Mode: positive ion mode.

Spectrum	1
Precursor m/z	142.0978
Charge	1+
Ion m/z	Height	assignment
56.0501	35	C3H6N+ loss of C3H6N2O
58.0292	6	C2H4NO+ loss of C4H8N2
58.0656	11	C3H8N+ loss of C3H4N2O
59.0609	66	C2H7N2+ loss of C4H5NO
59.9309	5
60.0449	18	C2H6NO+ loss of C4H6N2
70.0655	13	C4H8N+ loss of C2H4N2O
72.0811	7	C4H10N+ loss of C2H2N2O
81.0451	9	C4H5N2+ loss of C2H7NO
83.0605	17	C4H7N2+ loss of C2H5NO
84.0446	7	C4H6NO+ loss of C2H6N2
84.0810	38	C5H10N+ loss of CH2N2O
85.0765	8	C4H9N2+ loss of C2H3NO
86.0967	7	C5H12N+ loss of CN2O
95.0605	44	C5H7N2+ loss of CH5NO
96.0556	12	C4H6N3+ loss of C2H6O
96.0634	6
97.0762	16	C5H9N2+ loss of CH3NO
98.0715	24	C4H8N3+ loss of C2H4O
99.0554	13	C4H7N2O+ loss of C2H5N
99.0747	11
99.0919	17	C5H11N2+ loss of HNCO
100.0507	100	C3H6N3O+ loss of C3H6
100.0871	75	C4H10N3+ loss of C2H2O
101.0711	18	C4H9N2O+ loss of C2H3N
111.0918	11
112.0870	13	C5H10N3+ loss of CH2O
113.1075	7
113.9639	10
118.9675	17
124.0876	9	C6H10N3+ loss of H2O
125.0713	6	C6H9N2O+ loss of NH3
125.1077	39
142.0980	21	C6H12N3O+ precursor
-> Composition C6H12N3O+; not identified further. (p = 0.98). Elutes at 507 s.

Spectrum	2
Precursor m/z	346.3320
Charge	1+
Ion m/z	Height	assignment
52.0384	2
56.0499	4	C3H6N+
57.0704	2	C4H9+
58.0656	6	C3H8N+
59.0495	2	C3H7O+
74.0603	9	C3H8NO+
83.0497	2	C5H7O+
86.8761	2
88.0758	4	C4H10NO+
95.0857	2	C7H11+
97.0652	4	C6H9O+
99.0440	4	C5H7O2+
99.0806	2	C6H11O+
101.0600	3	C5H9O2+
107.9669	12
113.0594	3	C6H9O2+
115.0757	3	C6H11O2+
118.0865	3	C5H12NO2+
121.1011	2	C9H13+
122.0813	12	C4H12NO3+
123.0805	3	C8H11O+
149.0598	3
169.0865	3
298.3107	39	C19H40NO+ loss of CH4O2
299.3136	3
317.1976	2
328.3205	5
346.3322	100	C20H44NO3+ precursor
-> Composition C20H44NO3+; not identified further. (p = 0.98). Elutes at 337 s.

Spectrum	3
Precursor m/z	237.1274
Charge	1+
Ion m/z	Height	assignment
91.0544	100	C7H7+
105.0701	10	C8H9+
107.9669	8
123.0804	4
133.0654	14	C9H9O+
137.0966	5	C9H13O+
159.0806	10	C11H11O+ loss of C6H6
179.1071	11
219.1187	4
237.1278	90	C17H17O+ precursor
-> Composition C17H17O+; not identified further. (p = 1.00). Elutes at 411 s.

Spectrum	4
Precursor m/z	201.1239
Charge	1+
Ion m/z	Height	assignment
69.0703	6	C5H9+
70.0656	23	C4H8N+
72.0812	14	C4H10N+
81.0700	14	C6H9+
85.0649	15	C5H9O+
86.0603	11	C4H8NO+
86.0966	100	C5H12N+
100.0758	24	C5H10NO+
109.0651	90	C7H9O+ loss of C2H8N2O2
111.0226	8
111.0446	7	C6H7O2+ loss of C3H10N2O
112.0761	43	C6H10NO+ loss of C3H7NO2
114.0919	12	C6H12NO+ loss of C3H5NO2
116.0711	13	C5H10NO2+ loss of C4H7NO
123.0807	20	C8H11O+ loss of CH6N2O2
127.0755	9	C7H11O2+ loss of C2H6N2O
132.1023	62	C6H14NO2+ loss of C3H3NO
140.0713	35	C7H10NO2+ loss of C2H7NO
141.0909	9	C8H13O2+ loss of CH4N2O
142.0864	7	C7H12NO2+ loss of C2H5NO
143.1181	14	C7H15N2O+ loss of C2H2O2
151.0766	9
157.1341	12	C8H17N2O+ loss of CO2
158.0816	59	C7H12NO3+ loss of C2H5N
169.0861	77
176.1188	8
184.0978	14	C9H14NO3+ loss of NH3
-> Ion formula probably C9H17N2O3+. (p = 0.65). Elutes at 38 s.

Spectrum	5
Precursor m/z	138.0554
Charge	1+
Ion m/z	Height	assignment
82.0655	2
94.0652	3
96.0446	100	C5H6NO+ loss of C2H2O
96.0806	2
110.0600	4
110.0711	3
120.0449	8	C7H6NO+ loss of H2O
121.0758	2
138.0554	14	C7H8NO2+ precursor
-> Composition C7H8NO2+; not identified further. (p = 0.99). Elutes at 38 s.

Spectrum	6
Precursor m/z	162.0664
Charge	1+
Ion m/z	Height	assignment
65.0720	1
68.0496	1	C4H6N+ loss of C4H2N2O
84.9599	3
95.0606	5	C5H7N2+ loss of C3HNO
96.0446	1	C5H6NO+ loss of C3H2N2
99.0440	2
101.9505	1
105.0338	9	C7H5O+ loss of CH3N3
110.1300	1
116.0709	2
120.0556	1	C6H6N3+ loss of C2H2O
124.0398	3
127.0760	2
134.0603	3
134.0716	1	C7H8N3+ loss of CO
135.0556	7	C7H7N2O+ loss of HCN
135.0915	1
162.0664	100	C8H8N3O+ precursor
-> Composition C8H8N3O+; not identified further. (p = 0.96). Elutes at 40 s.

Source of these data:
Species: Homo sapiens
MS platform: Q Exactive
Run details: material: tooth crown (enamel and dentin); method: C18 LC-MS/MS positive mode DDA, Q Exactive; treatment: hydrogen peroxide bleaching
Study: phase 3 300 human teeth samples
Repository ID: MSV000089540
